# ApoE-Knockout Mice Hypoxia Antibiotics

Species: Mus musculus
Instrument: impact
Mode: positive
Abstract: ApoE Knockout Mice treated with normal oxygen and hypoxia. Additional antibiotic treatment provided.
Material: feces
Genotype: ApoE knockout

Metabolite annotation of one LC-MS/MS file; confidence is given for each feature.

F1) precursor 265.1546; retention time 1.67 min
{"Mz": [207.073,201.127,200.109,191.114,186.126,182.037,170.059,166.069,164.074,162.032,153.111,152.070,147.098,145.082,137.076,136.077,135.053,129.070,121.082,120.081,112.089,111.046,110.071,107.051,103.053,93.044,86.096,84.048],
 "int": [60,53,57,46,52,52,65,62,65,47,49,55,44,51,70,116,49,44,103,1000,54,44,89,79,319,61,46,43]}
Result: C14H21N2O3+; most likely C14H20N2O3 as [M+H]+. No structure assigned. Class: Carboxylic acids and derivatives.
Annotated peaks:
86.096 = C5H12N+
93.044 = C5H5N2+
103.053 = C8H7+
120.081 = C8H10N+
129.070 = C10H9+
136.077 = C8H10NO+
152.070 = C8H10NO2+
170.059 = C11H8NO+ loss of C3H13NO2

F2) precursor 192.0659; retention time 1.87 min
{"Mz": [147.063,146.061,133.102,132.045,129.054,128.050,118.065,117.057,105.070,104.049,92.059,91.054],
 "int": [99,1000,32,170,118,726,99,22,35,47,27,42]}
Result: [M+H]+ of C10H9NO3. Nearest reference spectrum (2-oxo-2,3-dihydro-1H-indol-3-yl)acetic acid, O=C(O)CC1C(=O)Nc2ccccc21; the fit is partial, so an isomer is as likely. Alternative with the same formula: 2-oxo-1,2,3,4-tetrahydroquinoline-4-carboxylic acid (O=C1CC(C(=O)O)c2ccccc2N1). Class: Indoles and derivatives.
Annotated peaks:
91.054 = C7H7+
104.049 = C7H6N+ loss of C3H4O3
118.065 = C8H8N+ loss of C2H2O3
128.050 = C9H6N+ loss of CH2O2 + H2O
132.045 = C8H6NO+ loss of C2H4O2
146.061 = C9H8NO+ loss of CH2O2

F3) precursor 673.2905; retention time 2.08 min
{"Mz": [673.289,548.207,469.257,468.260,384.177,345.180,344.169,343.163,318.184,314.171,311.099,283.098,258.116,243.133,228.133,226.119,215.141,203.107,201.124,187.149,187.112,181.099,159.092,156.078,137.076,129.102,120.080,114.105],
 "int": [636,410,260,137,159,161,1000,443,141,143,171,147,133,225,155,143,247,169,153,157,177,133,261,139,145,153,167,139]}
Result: Unknown.

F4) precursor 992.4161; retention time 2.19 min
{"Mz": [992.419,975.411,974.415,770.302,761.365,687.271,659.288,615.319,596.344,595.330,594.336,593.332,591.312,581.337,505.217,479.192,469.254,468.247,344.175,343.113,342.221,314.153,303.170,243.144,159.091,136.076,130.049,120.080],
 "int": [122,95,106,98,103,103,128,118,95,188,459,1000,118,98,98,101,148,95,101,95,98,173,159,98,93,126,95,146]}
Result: No annotation.

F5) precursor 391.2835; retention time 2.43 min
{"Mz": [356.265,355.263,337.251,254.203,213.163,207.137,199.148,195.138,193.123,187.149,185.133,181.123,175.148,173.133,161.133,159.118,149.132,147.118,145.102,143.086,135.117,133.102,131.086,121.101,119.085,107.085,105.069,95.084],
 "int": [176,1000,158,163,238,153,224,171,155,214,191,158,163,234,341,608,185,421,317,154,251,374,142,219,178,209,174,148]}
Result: C24H39O4+; most likely C24H38O4 as [M+H]+. No structure assigned. Class: Steroids and steroid derivatives.
Annotated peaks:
105.069 = C8H9+
107.085 = C8H11+
119.085 = C9H11+
121.101 = C9H13+
131.086 = C10H11+
133.102 = C10H13+
135.117 = C10H15+
143.086 = C11H11+
145.102 = C11H13+
147.118 = C11H15+
149.132 = C11H17+
159.118 = C12H15+
161.133 = C12H17+
173.133 = C13H17+
175.148 = C13H19+
181.123 = C11H17O2+
185.133 = C14H17+
187.149 = C14H19+
193.123 = C12H17O2+
195.138 = C12H19O2+
199.148 = C15H19+
213.163 = C16H21+
254.203 = C19H26+•
337.251 = C24H33O+ loss of 3 H2O
355.263 = C24H35O2+ loss of 2 H2O
Structure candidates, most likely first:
CC(CCC(=O)O)C1CCC2C3CC(=O)C4CC(O)CCC4(C)C3CCC12C as [M+H]+: 16%
3beta,7beta-Dihydroxychol-5-en-24-oic Acid, CC(CCC(=O)O)C1CCC2C3C(O)C=C4CC(O)CCC4(C)C3CCC12C as [M+H]+: 6%
Muricholic acid, CC(CCC(=O)O)C1CCC2C3C(O)C(O)C4CC(O)CCC4(C)C3CCC12C as [M+H-H2O]+: 4%
12alpha-hydroxy-3-oxo-5beta-cholan-24-oate, CC(CCC(=O)O)C1CCC2C3CCC4CC(=O)CCC4(C)C3CC(O)C12C as [M+H]+: 4%
not listed: 70%

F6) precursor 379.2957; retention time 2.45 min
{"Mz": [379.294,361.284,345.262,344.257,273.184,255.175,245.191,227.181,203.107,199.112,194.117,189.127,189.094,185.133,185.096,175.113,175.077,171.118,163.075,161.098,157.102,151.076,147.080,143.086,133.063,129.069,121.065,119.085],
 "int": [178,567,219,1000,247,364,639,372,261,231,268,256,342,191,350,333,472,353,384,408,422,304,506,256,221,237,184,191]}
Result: Best ion formula, uncertain: C22H39N2O3+.
Annotated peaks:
119.085 = C9H11+
121.065 = C8H9O+
129.069 = C10H9+
143.086 = C11H11+
147.080 = C10H11O+
151.076 = C9H11O2+
157.102 = C12H13+
163.075 = C10H11O2+
171.118 = C13H15+
175.113 = C12H15O+
185.096 = C13H13O+
185.133 = C14H17+
189.127 = C13H17O+
194.117 = C11H16NO2+
199.112 = C14H15O+
203.107 = C13H15O2+
245.191 = C17H25O+
344.257 = C22H34NO2+ loss of H2O + NH3
361.284 = C22H37N2O2+ loss of H2O
379.294 = C22H39N2O3+ (precursor)

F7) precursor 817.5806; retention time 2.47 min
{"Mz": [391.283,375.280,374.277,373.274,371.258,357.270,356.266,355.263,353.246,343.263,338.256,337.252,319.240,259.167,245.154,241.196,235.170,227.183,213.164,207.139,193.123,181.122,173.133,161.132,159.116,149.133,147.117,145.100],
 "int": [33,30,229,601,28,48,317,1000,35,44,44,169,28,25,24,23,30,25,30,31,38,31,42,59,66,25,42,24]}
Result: Ion formula C48H81O10+; adduct and structure open. Class: Steroids and steroid derivatives.
Annotated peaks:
147.117 = C11H15+
159.116 = C12H15+
161.132 = C12H17+
173.133 = C13H17+
337.252 = C24H33O+
343.263 = C23H35O2+
355.263 = C24H35O2+
373.274 = C24H37O3+
Structure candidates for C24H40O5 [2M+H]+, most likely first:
cholic acid, CC(CCC(=O)O)C1CCC2C3C(O)CC4CC(O)CCC4(C)C3CC(O)C12C: 30%
not listed: 70%

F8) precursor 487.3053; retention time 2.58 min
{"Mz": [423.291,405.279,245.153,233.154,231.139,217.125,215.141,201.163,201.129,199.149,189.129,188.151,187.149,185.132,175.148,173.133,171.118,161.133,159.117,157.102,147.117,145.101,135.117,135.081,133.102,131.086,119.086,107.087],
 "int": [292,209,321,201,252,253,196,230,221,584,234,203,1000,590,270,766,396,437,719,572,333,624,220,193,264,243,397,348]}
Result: Ion formula C29H43O6+; adduct and structure open.
Annotated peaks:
107.087 = C8H11+
119.086 = C9H11+
131.086 = C10H11+
133.102 = C10H13+
135.081 = C9H11O+
135.117 = C10H15+
145.101 = C11H13+
147.117 = C11H15+
157.102 = C12H13+
159.117 = C12H15+
161.133 = C12H17+
171.118 = C13H15+
173.133 = C13H17+
175.148 = C13H19+
185.132 = C14H17+
187.149 = C14H19+
189.129 = C13H17O+
199.149 = C15H19+
201.163 = C15H21+
231.139 = C15H19O2+
233.154 = C15H21O2+
245.153 = C16H21O2+
405.279 = C28H37O2+ loss of CH6O4
423.291 = C28H39O3+ loss of CH2O2 + H2O

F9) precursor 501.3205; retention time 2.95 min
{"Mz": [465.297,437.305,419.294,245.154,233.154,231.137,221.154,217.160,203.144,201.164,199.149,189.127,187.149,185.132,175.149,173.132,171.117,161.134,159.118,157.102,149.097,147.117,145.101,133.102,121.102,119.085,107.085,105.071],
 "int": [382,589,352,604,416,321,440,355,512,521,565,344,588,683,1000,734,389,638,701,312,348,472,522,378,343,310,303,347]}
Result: Ion formula C30H45O6+; adduct and structure open.
Annotated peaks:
105.071 = C8H9+
107.085 = C8H11+
119.085 = C9H11+
121.102 = C9H13+
133.102 = C10H13+
145.101 = C11H13+
147.117 = C11H15+
149.097 = C10H13O+
157.102 = C12H13+
161.134 = C12H17+
171.117 = C13H15+
173.132 = C13H17+
175.149 = C13H19+
185.132 = C14H17+
187.149 = C14H19+
189.127 = C13H17O+
199.149 = C15H19+
201.164 = C15H21+
203.144 = C14H19O+
217.160 = C15H21O+
221.154 = C14H21O2+
231.137 = C15H19O2+
233.154 = C15H21O2+
245.154 = C16H21O2+
419.294 = C29H39O2+ loss of CH6O4
437.305 = C29H41O3+ loss of CH2O2 + H2O

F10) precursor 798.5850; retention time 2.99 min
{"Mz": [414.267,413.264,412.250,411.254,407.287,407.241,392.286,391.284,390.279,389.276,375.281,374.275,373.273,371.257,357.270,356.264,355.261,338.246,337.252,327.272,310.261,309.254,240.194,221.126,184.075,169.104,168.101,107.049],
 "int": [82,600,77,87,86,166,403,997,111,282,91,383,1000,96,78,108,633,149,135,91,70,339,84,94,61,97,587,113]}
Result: Ion formula C48H80NO8+; adduct and structure open. This ion alone may not settle the call.
Annotated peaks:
107.049 = C7H7O+
184.075 = C12H10NO+
337.252 = C24H33O+
355.261 = C24H35O2+
371.257 = C24H35O3+
373.273 = C24H37O3+
391.284 = C24H39O4+
407.241 = C23H35O6+
411.254 = C26H35O4+
412.250 = C25H34NO4+

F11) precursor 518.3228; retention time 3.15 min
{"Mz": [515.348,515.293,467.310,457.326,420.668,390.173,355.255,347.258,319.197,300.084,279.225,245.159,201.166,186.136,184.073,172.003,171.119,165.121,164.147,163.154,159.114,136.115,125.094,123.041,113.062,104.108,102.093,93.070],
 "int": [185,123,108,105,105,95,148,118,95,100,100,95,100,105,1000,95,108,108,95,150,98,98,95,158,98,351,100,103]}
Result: LPC 18:3, C26H48NO7P, [M+H]+; lysophosphatidylcholine by its class-specific fragments. Double-bond position and branching are not determined.
Annotated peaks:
93.070 = C7H9+
104.108 = C5H14NO+
184.073 = C5H15NO4P+
201.166 = C15H21+
347.258 = C22H35O3+

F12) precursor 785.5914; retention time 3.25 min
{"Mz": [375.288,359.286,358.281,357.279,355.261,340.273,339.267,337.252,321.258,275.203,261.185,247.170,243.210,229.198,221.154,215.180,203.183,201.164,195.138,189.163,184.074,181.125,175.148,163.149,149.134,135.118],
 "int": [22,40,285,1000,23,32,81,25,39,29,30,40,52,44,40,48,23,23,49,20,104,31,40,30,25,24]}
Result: Ion formula C48H81O8+; adduct and structure open. Class: Steroids and steroid derivatives.
Annotated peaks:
184.074 = C9H12O4+•
195.138 = C12H19O2+
215.180 = C16H23+
243.210 = C18H27+
339.267 = C24H35O+
357.279 = C24H37O2+
Structure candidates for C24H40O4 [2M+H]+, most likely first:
Deoxycholic acid, CC(CCC(=O)O)C1CCC2C3CCC4CC(O)CCC4(C)C3CC(O)C12C: 30%
ChenoDeoxyCholic acid, CC(CCC(=O)O)C1CCC2C3C(O)CC4CC(O)CCC4(C)C3CCC12C: 13%
Hyodeoxycholic acid, CC(CCC(=O)O)C1CCC2C3CC(O)C4CC(O)CCC4(C)C3CCC12C: 5%
CC(CCC(=O)O)C1CCC2C3CCC4CC(O)CCC4(C)C3C(O)CC12C: 4%
1beta,3alpha-Dihydroxy-5beta-cholan-24-oic Acid, CC(CCC(=O)O)C1CCC2C3CCC4CC(O)CC(O)C4(C)C3CCC12C: 3%
not listed: 45%

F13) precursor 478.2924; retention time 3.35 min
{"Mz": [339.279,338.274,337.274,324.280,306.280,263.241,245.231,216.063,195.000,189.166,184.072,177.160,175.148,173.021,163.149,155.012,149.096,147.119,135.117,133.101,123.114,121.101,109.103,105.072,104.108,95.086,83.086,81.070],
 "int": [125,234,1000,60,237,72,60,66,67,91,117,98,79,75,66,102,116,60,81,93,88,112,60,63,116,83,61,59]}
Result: Ion formula C23H45NO7P+; adduct and structure open. Class: Glycerophospholipids.
Annotated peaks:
81.070 = C6H9+
83.086 = C6H11+
95.086 = C7H11+
121.101 = C9H13+
133.101 = C10H13+
135.117 = C10H15+
149.096 = C10H13O+
163.149 = C12H19+
173.021 = C3H10O6P+
175.148 = C13H19+
216.063 = C5H15NO6P+
306.280 = C20H36NO+
337.274 = C21H37O3+

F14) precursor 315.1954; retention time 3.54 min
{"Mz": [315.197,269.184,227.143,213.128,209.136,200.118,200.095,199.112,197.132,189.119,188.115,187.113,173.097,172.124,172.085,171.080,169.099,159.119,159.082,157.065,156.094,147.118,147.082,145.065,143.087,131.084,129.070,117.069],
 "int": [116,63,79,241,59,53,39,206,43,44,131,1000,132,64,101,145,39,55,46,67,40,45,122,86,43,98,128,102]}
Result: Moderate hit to 1,4a-dimethyl-9-oxo-7-propan-2-yl-3,4,10,10a-tetrahydro-2H-phenanthrene-1-carboxylic acid, C1CCC(C)(C(=O)O)C2CC(=O)c3cc(C(C)C)ccc3C12C; C20H26O3 as [M+H]+. The formula is firmer than the structure. Compound class: Lipids and lipid-like molecules / Prenol lipids.
Annotated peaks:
117.069 = C9H9+
129.070 = C10H9+
145.065 = C10H9O+
147.082 = C10H11O+
157.065 = C11H9O+
171.080 = C12H11O+
173.097 = C12H13O+
187.113 = C13H15O+
197.132 = C15H17+
199.112 = C14H15O+
213.128 = C15H17O+
227.143 = C16H19O+ loss of C4H8O2
315.197 = C20H27O3+ (precursor)

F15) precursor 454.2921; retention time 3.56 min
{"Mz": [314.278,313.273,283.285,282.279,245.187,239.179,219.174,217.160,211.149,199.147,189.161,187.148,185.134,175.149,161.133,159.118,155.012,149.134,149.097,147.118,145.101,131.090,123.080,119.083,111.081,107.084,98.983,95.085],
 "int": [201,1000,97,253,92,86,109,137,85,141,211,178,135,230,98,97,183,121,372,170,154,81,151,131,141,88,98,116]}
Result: Lipid: LPE 16:0 (C21H44NO7P, [M+H]+). Branching and the place of the chain on the backbone are not determined.
Annotated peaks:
95.085 = C7H11+
111.081 = C7H11O+
123.080 = C8H11O+
145.101 = C11H13+
149.097 = C10H13O+
149.134 = C11H17+
161.133 = C12H17+
175.149 = C13H19+
187.148 = C14H19+
199.147 = C15H19+
211.149 = C16H19+
217.160 = C15H21O+
219.174 = C15H23O+
239.179 = C18H23+
282.279 = C18H36NO+
313.273 = C19H37O3+

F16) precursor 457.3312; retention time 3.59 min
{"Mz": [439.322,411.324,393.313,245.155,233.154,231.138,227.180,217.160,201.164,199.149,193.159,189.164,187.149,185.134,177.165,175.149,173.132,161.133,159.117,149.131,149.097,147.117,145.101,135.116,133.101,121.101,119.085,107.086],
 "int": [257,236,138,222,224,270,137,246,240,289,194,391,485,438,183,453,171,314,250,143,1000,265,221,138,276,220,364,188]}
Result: Ion formula C29H45O4+; adduct and structure open.
Annotated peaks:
107.086 = C8H11+
119.085 = C9H11+
121.101 = C9H13+
133.101 = C10H13+
135.116 = C10H15+
145.101 = C11H13+
147.117 = C11H15+
149.097 = C10H13O+
159.117 = C12H15+
161.133 = C12H17+
173.132 = C13H17+
175.149 = C13H19+
177.165 = C13H21+
185.134 = C14H17+
187.149 = C14H19+
189.164 = C14H21+
193.159 = C13H21O+
199.149 = C15H19+
201.164 = C15H21+
217.160 = C15H21O+
227.180 = C17H23+
231.138 = C15H19O2+
233.154 = C15H21O2+
245.155 = C16H21O2+
411.324 = C28H43O2+ loss of CH2O2
439.322 = C29H43O3+ loss of H2O

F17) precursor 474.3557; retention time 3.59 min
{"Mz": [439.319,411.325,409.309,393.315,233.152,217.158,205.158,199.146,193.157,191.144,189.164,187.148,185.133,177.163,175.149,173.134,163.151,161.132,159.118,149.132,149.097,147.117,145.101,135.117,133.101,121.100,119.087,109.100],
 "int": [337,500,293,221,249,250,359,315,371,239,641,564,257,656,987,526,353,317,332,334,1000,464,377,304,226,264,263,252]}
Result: C29H48NO4+; most likely C29H44O4 as [M+NH4]+. No structure assigned.
Annotated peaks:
109.100 = C8H13+
119.087 = C9H11+
121.100 = C9H13+
133.101 = C10H13+
135.117 = C10H15+
145.101 = C11H13+
147.117 = C11H15+
149.097 = C10H13O+
149.132 = C11H17+
159.118 = C12H15+
161.132 = C12H17+
173.134 = C13H17+
175.149 = C13H19+
185.133 = C14H17+
187.148 = C14H19+
189.164 = C14H21+
191.144 = C13H19O+
205.158 = C14H21O+
217.158 = C15H21O+
393.315 = C28H41O+ loss of CH7NO3
409.309 = C28H41O2+ loss of CH7NO2
411.325 = C28H43O2+ loss of CH5NO2
439.319 = C29H43O3+ loss of H2O + NH3

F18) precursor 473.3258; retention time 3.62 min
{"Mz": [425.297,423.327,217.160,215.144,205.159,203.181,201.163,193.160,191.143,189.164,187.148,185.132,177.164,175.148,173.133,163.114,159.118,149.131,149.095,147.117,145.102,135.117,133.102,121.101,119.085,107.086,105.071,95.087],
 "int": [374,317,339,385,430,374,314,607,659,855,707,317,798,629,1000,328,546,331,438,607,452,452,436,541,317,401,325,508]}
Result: C29H45O5+; most likely C29H44O5 as [M+H]+. No structure assigned. Class: Prenol lipids.
Annotated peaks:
105.071 = C8H9+
107.086 = C8H11+
119.085 = C9H11+
121.101 = C9H13+
133.102 = C10H13+
135.117 = C10H15+
145.102 = C11H13+
147.117 = C11H15+
159.118 = C12H15+
173.133 = C13H17+
175.148 = C13H19+
177.164 = C13H21+
185.132 = C14H17+
187.148 = C14H19+
189.164 = C14H21+
191.143 = C13H19O+
193.160 = C13H21O+
201.163 = C15H21+
205.159 = C14H21O+
215.144 = C15H19O+
217.160 = C15H21O+

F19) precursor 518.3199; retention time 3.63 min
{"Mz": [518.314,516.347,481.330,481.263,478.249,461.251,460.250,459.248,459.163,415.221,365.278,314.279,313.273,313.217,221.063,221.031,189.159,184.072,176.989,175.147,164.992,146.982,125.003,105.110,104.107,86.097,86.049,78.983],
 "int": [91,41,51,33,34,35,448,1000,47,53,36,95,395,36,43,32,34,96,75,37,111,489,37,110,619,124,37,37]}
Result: Tentative: LPC 16:0 (C24H50NO7P, [M+Na]+).
Annotated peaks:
86.097 = C5H12N+
104.107 = C5H14NO+
146.982 = C2H5NaO4P+
313.273 = C19H37O3+
415.221 = C19H37NaO6P+
459.248 = C21H41NaO7P+ loss of C3H9N

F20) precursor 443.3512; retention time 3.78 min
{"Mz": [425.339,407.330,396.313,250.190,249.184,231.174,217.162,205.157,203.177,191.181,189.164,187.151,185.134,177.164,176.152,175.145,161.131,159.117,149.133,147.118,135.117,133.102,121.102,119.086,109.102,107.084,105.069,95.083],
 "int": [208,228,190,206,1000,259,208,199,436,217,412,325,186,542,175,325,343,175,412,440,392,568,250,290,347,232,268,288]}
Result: C29H47O3+; most likely C29H46O3 as [M+H]+. No structure assigned.
Annotated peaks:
105.069 = C8H9+
109.102 = C8H13+
119.086 = C9H11+
121.102 = C9H13+
133.102 = C10H13+
135.117 = C10H15+
147.118 = C11H15+
149.133 = C11H17+
159.117 = C12H15+
177.164 = C13H21+
185.134 = C14H17+
189.164 = C14H21+
191.181 = C14H23+
231.174 = C16H23O+
249.184 = C16H25O2+
407.330 = C29H43O+ loss of 2 H2O
425.339 = C29H45O2+ loss of H2O

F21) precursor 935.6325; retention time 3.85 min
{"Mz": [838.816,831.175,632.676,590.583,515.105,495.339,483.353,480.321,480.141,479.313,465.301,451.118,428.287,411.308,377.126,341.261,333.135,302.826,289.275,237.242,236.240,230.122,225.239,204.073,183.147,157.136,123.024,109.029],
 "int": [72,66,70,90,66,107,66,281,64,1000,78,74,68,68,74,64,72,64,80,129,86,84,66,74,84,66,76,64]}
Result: Not annotated.

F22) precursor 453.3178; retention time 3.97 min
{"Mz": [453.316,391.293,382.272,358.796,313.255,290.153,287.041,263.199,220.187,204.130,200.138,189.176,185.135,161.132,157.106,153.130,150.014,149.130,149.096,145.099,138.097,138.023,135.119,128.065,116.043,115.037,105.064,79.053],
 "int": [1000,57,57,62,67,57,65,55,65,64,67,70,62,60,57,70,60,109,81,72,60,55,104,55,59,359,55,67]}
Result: Unassigned.
